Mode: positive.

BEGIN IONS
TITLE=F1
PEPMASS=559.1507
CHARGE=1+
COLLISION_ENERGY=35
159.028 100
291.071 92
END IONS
Ion formula C20H24N8NaO10+; adduct and structure open. Another ion of the same compound would help confirm this. Confidence 0.96. Retention 217 s.
Peak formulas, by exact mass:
  159.028 = C5H4N4NaO+

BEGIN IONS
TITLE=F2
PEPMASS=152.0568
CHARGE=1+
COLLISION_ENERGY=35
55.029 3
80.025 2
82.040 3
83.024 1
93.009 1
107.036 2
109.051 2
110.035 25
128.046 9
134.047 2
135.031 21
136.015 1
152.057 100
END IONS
guanine, C5H5N5O, [M+H]+, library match (level 2). SMILES Nc1nc2nc[nH]c2c(=O)[nH]1. Compound class: Organoheterocyclic compounds > Imidazopyrimidines. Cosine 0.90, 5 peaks. Retention 225 s.
Peak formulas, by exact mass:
  109.051 = C4H5N4+ loss of HNCO
  110.035 = C4H4N3O+ loss of CH2N2
  134.047 = C5H4N5+ loss of H2O
  135.031 = C5H3N4O+ loss of NH3
  152.057 = C5H6N5O+ precursor

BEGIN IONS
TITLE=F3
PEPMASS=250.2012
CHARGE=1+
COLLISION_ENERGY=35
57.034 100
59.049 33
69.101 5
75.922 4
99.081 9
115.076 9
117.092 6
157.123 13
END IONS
Ion formula probably C12H28NO4+. Confidence 0.67. Retention 216 s.
Peak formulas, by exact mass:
  57.034 = C3H5O+
  59.049 = C3H7O+
  99.081 = C6H11O+
  115.076 = C6H11O2+
  117.092 = C6H13O2+
  157.123 = C9H17O2+ loss of C3H11NO2

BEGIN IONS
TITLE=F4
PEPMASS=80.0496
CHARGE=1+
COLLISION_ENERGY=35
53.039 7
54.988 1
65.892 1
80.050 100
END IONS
Ion formula C5H6N+; adduct and structure open. Confidence 1.00. Retention 221 s.
Peak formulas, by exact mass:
  53.039 = C4H5+ loss of HCN
  80.050 = C5H6N+ precursor

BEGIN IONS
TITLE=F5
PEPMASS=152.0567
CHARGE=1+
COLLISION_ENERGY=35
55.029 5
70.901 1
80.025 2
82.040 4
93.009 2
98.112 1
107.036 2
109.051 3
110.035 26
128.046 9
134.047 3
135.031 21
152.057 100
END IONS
Putatively guanine (C5H5N5O, [M+H]+): Nc1nc2nc[nH]c2c(=O)[nH]1. Compound class: Imidazopyrimidines. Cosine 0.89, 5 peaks. Retention 221 s.
Peak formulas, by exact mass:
  109.051 = C4H5N4+ loss of HNCO
  110.035 = C4H4N3O+ loss of CH2N2
  134.047 = C5H4N5+ loss of H2O
  135.031 = C5H3N4O+ loss of NH3
  152.057 = C5H6N5O+ precursor

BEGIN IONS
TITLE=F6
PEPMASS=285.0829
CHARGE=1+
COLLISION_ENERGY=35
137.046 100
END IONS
Likely formula C10H12N4O6 ([M+H]+, ion C10H13N4O6+). Confidence 0.96. Retention 219 s.
Candidates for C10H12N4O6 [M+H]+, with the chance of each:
  O=c1[nH]cnc2c1ncn2C1(O)OC(CO)C(O)C1O (32%)
  O=c1[nH]cnc2c1ncn2C1OC(C(O)O)C(O)C1O (9%)
  not listed (59%)
Peak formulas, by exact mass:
  137.046 = C5H5N4O+

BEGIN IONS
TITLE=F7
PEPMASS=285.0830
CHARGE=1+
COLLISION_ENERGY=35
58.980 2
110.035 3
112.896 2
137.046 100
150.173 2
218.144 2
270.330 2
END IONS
Ion formula C10H13N4O6+; adduct and structure open. Confidence 0.91. Retention 224 s.
Candidates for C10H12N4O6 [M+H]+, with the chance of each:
  O=c1[nH]cnc2c1cnn2C1OC(O)C(O)C(O)C1O (11%)
  not listed (89%)
Peak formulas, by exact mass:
  137.046 = C5H5N4O+

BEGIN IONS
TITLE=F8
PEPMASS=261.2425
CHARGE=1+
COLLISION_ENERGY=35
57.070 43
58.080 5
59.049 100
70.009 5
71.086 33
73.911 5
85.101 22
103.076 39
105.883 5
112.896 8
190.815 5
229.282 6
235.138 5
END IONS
Likely formula C15H32O3 ([M+H]+, ion C15H33O3+). Class: Organooxygen compounds. Confidence 0.97. Retention 220 s.
Candidates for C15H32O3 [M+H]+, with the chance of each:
  1-[2-(2-methoxyethoxy)ethoxy]decane, CCCCCCCCCCOCCOCCOC (45%)
  not listed (55%)
Peak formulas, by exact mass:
  57.070 = C4H9+
  59.049 = C3H7O+
  71.086 = C5H11+
  85.101 = C6H13+
  103.076 = C5H11O2+

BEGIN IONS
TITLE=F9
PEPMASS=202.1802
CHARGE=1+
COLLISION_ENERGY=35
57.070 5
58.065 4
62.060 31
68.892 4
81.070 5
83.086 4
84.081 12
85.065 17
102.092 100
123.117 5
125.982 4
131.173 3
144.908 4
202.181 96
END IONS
Neutral formula C11H23NO2 ([M+H]+); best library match 4-Hydroxy-1-(2-hydroxyethyl)-2,2,6,6-tetramethylpiperidine, SMILES CC1(C)CC(O)CC(C)(C)N1CCO. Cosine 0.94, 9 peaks. Retention 226 s.
Peak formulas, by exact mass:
  57.070 = C4H9+
  58.065 = C3H8N+
  62.060 = C2H8NO+
  81.070 = C6H9+
  83.086 = C6H11+
  84.081 = C5H10N+ tetrahydropyridinium (piperidine type)
  85.065 = C5H9O+
  102.092 = C5H12NO+
  123.117 = C9H15+ loss of C2H9NO2
  202.181 = C11H24NO2+ precursor

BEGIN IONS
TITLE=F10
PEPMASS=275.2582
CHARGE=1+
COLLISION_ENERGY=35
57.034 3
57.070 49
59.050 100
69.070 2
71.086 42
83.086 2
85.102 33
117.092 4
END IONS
Likely formula C16H34O3 ([M+H]+, ion C16H35O3+). Confidence 0.99. Retention 224 s.
Candidates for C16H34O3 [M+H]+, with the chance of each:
  1-(1-decoxypropan-2-yloxy)propan-2-ol, CCCCCCCCCCOCC(C)OCC(C)O (11%)
  CC(C)CCCC(C)CCOCC(C)OCC(C)O (in silico) (8%)
  not listed (81%)
Peak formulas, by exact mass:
  57.070 = C4H9+
  59.050 = C3H7O+
  71.086 = C5H11+
  85.102 = C6H13+
  117.092 = C6H13O2+

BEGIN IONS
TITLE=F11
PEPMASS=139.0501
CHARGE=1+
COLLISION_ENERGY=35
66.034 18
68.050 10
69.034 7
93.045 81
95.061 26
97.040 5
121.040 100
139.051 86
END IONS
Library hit: Urocanic acid; C6H6N2O2; [M+H]+; OC(=O)C=Cc1cnc[nH]1. Compound class: Azoles. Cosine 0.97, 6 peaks. Retention 216 s.
Peak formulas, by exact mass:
  66.034 = C4H4N+ loss of C2H3NO2
  68.050 = C4H6N+ loss of C2HNO2
  93.045 = C5H5N2+ loss of CH2O2
  95.061 = C5H7N2+ loss of CO2
  97.040 = C4H5N2O+ loss of C2H2O
  121.040 = C6H5N2O+ loss of H2O
  139.051 = C6H7N2O2+ precursor

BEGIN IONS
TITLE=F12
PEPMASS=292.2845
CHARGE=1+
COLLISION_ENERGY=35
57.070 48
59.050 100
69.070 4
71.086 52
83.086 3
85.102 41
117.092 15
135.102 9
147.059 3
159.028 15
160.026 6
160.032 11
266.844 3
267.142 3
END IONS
Likely formula C16H34O3 ([M+NH4]+, ion C16H38NO3+). Confidence 0.94. Retention 216 s.
Peak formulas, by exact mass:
  57.070 = C4H9+
  59.050 = C3H7O+
  71.086 = C5H11+
  85.102 = C6H13+
  117.092 = C6H13O2+
  135.102 = C6H15O3+

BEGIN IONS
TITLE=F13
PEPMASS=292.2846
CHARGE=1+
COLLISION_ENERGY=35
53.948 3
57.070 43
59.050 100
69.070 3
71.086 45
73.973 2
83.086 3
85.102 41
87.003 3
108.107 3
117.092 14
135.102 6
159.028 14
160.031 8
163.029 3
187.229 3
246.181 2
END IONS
Likely formula C16H34O3 ([M+NH4]+, ion C16H38NO3+). Confidence 0.94. Retention 221 s.
Peak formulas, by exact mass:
  57.070 = C4H9+
  59.050 = C3H7O+
  71.086 = C5H11+
  85.102 = C6H13+
  117.092 = C6H13O2+
  135.102 = C6H15O3+

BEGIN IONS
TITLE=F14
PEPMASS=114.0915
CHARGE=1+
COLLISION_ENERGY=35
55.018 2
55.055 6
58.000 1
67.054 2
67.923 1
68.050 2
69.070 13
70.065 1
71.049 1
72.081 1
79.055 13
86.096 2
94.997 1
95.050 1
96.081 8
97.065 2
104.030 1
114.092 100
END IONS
Ion formula C6H12NO+; adduct and structure open. Confidence 1.00. Retention 218 s.
Peak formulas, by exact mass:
  55.018 = C3H3O+ loss of C3H9N
  55.055 = C4H7+ loss of C2H5NO
  67.054 = C5H7+ loss of CH5NO
  68.050 = C4H6N+ loss of C2H6O
  69.070 = C5H9+ loss of CH3NO
  70.065 = C4H8N+ loss of C2H4O
  71.049 = C4H7O+ loss of C2H5N
  72.081 = C4H10N+ loss of C2H2O
  79.055 = C6H7+ loss of H2O + NH3
  86.096 = C5H12N+ loss of CO
  96.081 = C6H10N+ loss of H2O
  97.065 = C6H9O+ loss of NH3
  114.092 = C6H12NO+ precursor

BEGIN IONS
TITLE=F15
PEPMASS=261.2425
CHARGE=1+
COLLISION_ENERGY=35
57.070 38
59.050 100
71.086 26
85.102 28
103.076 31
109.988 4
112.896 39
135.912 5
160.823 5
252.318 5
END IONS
Likely formula C15H32O3 ([M+H]+, ion C15H33O3+). Class: Organooxygen compounds. Confidence 0.97. Retention 226 s.
Candidates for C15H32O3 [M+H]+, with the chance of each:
  1-[2-(2-methoxyethoxy)ethoxy]decane, CCCCCCCCCCOCCOCCOC (45%)
  not listed (55%)
Peak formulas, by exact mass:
  57.070 = C4H9+
  59.050 = C3H7O+
  71.086 = C5H11+
  85.102 = C6H13+
  103.076 = C5H11O2+

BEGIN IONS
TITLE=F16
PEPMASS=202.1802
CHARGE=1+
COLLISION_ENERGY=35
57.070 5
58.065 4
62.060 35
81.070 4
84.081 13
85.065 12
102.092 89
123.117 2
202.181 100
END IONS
[M+H]+ of 4-Hydroxy-1-(2-hydroxyethyl)-2,2,6,6-tetramethylpiperidine (C11H23NO2); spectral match. C(CO)N1C(C)(C)CC(O)CC1(C)C. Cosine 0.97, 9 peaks. Retention 220 s.
Peak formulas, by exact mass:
  57.070 = C4H9+
  58.065 = C3H8N+
  62.060 = C2H8NO+
  81.070 = C6H9+
  84.081 = C5H10N+ tetrahydropyridinium (piperidine type)
  85.065 = C5H9O+
  102.092 = C5H12NO+
  123.117 = C9H15+ loss of C2H9NO2
  202.181 = C11H24NO2+ precursor

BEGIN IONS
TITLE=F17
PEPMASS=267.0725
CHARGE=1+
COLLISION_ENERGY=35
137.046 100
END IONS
Likely formula C10H10N4O5 ([M+H]+, ion C10H11N4O5+). Confidence 0.97. Retention 220 s.
Candidates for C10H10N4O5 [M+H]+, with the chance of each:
  O=CC(CO)OC(C=O)n1cnc2c(=O)[nH]cnc21 (45%)
  not listed (55%)
Peak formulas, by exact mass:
  137.046 = C5H5N4O+

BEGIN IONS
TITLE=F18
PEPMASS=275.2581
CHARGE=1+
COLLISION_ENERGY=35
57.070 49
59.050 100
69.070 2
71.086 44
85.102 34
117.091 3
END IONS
Likely formula C16H34O3 ([M+H]+, ion C16H35O3+). Confidence 0.98. Retention 218 s.
Candidates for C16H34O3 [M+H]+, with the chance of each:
  1-(1-decoxypropan-2-yloxy)propan-2-ol, CCCCCCCCCCOCC(C)OCC(C)O (11%)
  CC(C)CCCC(C)CCOCC(C)OCC(C)O (in silico) (8%)
  not listed (81%)
Peak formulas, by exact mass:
  57.070 = C4H9+
  59.050 = C3H7O+
  71.086 = C5H11+
  85.102 = C6H13+

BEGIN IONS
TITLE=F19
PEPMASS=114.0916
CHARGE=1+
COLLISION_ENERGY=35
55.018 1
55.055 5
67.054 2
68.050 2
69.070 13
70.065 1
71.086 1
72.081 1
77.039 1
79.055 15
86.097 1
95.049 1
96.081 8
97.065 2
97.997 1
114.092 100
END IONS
Ion formula C6H12NO+; adduct and structure open. Confidence 1.00. Retention 223 s.
Peak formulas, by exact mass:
  55.018 = C3H3O+ loss of C3H9N
  55.055 = C4H7+ loss of C2H5NO
  67.054 = C5H7+ loss of CH5NO
  68.050 = C4H6N+ loss of C2H6O
  69.070 = C5H9+ loss of CH3NO
  70.065 = C4H8N+ loss of C2H4O
  71.086 = C5H11+ loss of HNCO
  72.081 = C4H10N+ loss of C2H2O
  79.055 = C6H7+ loss of H2O + NH3
  86.097 = C5H12N+ loss of CO
  96.081 = C6H10N+ loss of H2O
  97.065 = C6H9O+ loss of NH3
  114.092 = C6H12NO+ precursor

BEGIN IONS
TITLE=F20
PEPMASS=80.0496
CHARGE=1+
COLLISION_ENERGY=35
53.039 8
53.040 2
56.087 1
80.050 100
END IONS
Ion formula C5H6N+; adduct and structure open. Confidence 1.00. Retention 226 s.
Peak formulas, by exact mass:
  53.039 = C4H5+ loss of HCN
  80.050 = C5H6N+ precursor

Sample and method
Species: Vibrio cholerae
Mass spectrometer: Thermo Fusion Orbitrap
Material: bacterial cells
Strain: N16961 background
Method: hilic pos
Run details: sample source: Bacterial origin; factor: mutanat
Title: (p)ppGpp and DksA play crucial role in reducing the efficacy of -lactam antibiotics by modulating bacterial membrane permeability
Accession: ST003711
